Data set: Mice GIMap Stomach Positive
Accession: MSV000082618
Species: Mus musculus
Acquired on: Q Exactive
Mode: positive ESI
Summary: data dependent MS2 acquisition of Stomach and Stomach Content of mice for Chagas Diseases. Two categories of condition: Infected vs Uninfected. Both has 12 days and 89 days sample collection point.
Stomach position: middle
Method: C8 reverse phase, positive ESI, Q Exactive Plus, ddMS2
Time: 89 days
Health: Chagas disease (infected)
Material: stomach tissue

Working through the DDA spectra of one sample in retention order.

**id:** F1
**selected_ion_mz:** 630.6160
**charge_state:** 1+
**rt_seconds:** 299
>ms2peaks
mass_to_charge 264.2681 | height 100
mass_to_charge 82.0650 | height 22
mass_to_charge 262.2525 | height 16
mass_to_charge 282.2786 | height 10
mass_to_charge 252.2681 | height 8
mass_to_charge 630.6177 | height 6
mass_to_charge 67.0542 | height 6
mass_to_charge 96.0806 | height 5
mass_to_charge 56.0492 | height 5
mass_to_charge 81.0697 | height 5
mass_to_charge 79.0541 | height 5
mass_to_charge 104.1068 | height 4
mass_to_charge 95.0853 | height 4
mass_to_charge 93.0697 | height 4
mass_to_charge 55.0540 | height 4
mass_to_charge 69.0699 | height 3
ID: Fragment formulas: 282.2786 C18H36NO+, 264.2681 C18H34N+, 262.2525 C18H32N+, 252.2681 C17H34N+, 82.0650 C5H8N+, 67.0542 C5H7+. Head-group and chain ions give ceramide: Cer 18:1;O2/24:1, C42H81NO3, [M+H-H2O]+.

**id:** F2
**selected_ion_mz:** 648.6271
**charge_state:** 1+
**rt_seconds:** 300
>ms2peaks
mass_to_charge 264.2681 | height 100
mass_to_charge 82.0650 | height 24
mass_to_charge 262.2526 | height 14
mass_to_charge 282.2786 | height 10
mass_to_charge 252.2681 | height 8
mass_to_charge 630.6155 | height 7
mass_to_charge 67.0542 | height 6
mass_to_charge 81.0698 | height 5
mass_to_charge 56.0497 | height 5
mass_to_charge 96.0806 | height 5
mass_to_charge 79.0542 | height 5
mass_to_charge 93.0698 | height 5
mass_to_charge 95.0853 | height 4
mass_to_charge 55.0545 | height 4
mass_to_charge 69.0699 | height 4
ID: Fragments: 264.2681 C18H34N+, 262.2526 C18H32N+, 82.0650 C5H8N+. [M+H]+ of Cer 18:1;O2/24:1, C42H81NO3 (rule-based lipid annotation). Double-bond positions are not determined.

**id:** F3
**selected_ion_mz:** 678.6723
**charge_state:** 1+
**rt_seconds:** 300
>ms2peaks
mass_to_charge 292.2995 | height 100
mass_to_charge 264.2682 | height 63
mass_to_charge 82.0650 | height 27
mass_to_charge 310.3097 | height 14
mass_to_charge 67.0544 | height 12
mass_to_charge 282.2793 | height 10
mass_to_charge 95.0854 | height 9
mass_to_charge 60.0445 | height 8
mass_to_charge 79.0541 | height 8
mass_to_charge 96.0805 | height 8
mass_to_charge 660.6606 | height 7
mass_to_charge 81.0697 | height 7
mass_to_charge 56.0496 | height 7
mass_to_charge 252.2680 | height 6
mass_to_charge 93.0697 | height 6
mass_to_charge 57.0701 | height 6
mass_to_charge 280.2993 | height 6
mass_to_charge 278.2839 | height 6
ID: Fragments: 310.3097 C20H40NO+, 292.2995 C20H38N+, 264.2682 C18H34N+, 82.0650 C5H8N+. Lipid: Cer 44:1;O2 (C44H87NO3, [M+H]+). Sum composition; the individual chains are not resolved.

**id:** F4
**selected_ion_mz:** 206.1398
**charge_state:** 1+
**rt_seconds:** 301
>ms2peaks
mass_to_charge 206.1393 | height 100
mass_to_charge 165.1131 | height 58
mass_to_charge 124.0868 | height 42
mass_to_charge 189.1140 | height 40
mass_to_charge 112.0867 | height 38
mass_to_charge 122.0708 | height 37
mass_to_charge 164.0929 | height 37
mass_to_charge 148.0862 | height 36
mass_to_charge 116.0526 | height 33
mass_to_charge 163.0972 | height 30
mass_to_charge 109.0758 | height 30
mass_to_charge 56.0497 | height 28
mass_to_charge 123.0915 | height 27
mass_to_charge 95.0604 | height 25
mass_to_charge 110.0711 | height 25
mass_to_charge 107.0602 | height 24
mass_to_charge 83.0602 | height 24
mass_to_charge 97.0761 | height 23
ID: Fragments: 165.1131 C8H13N4+, 124.0868 C6H10N3+. Ion formula probably C10H16N5+.

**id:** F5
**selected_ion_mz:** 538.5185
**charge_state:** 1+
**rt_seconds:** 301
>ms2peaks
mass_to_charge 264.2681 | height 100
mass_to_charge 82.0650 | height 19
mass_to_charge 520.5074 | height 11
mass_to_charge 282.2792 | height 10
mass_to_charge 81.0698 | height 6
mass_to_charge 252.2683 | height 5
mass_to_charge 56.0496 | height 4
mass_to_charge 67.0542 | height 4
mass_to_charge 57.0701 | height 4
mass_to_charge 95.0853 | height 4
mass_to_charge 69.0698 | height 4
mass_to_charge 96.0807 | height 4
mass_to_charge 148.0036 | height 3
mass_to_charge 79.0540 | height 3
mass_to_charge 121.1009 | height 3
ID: Peaks explained: 520.5074 C34H66NO2+, 282.2792 C18H36NO+, 264.2681 C18H34N+, 82.0650 C5H8N+. ceramide; Cer 18:1;O2/16:0; C34H67NO3; [M+H]+. Double-bond positions are not determined.
